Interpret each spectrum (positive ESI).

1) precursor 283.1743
283.175 -- 4 <precursor>
239.149 -- 17 <C10H23O6+>
239.089 -- 10
238.086 -- 13
177.112 -- 7 <C8H17O4+ (*CCOCCOCCOCCO)>
133.086 -- 46
89.060 -- 100 <C4H9O2+ (*CCOCCO)>
87.044 -- 7 <C4H7O2+>
73.029 -- 9
Assignment: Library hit: Hexaethylene glycol; C12H26O7; [M+H]+; OCCOCCOCCOCCOCCOCCO. No standard was run, so an isomer is possible. Belongs to Organooxygen compounds. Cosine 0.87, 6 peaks. Observed at 0.5 min.

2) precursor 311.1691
283.175 -- 5 <C12H27O7+>
239.149 -- 10 <C10H23O6+>
177.112 -- 9 <C8H17O4+>
133.086 -- 51
89.060 -- 100 <C4H9O2+>
73.029 -- 85 <C3H5O2+>
Assignment: C13H27O8+; most likely C13H26O8 as [M+H]+. No structure assigned. Class: Carboxylic acids and derivatives. Observed at 0.5 min.
Possible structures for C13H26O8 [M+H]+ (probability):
O=COCCOCCOCCOCCOCCOCCO: 58%
O=C(O)CCOCCOCCOCCOCCOCCO: 3%
something else: 39%

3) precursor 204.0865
204.087 -- 35 <precursor>
168.065 -- 7 <C8H10NO3+>
138.055 -- 6 <C7H8NO2+>
126.055 -- 15 <C6H8NO2+>
114.055 -- 25 <C5H8NO2+>
110.060 -- 5 <C6H8NO+>
97.028 -- 15 <C5H5O2+>
96.044 -- 18 <C5H6NO+>
85.028 -- 8 <C4H5O2+>
84.045 -- 8 <C4H6NO+>
68.050 -- 5 <C4H6N+>
60.045 -- 100 <C2H6NO+>
Assignment: Level 3: related to the [M+H-H2O]+ ion of Glucosamine, NC1C(O)OC(CO)C(O)C1O, with +C2H2O (+42.0106 Da). Ion formula C8H14NO5+. Treat the relationship as a lead only. Observed at 0.5 min.

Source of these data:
MS platform: Q Exactive
Preparation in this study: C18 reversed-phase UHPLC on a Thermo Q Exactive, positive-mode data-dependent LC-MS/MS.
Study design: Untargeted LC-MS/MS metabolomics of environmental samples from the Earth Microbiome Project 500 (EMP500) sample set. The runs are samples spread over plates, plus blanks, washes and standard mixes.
Run type: standard
Method: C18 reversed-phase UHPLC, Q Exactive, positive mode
Material: standard mix
Title: EMP 500 Metabolomics
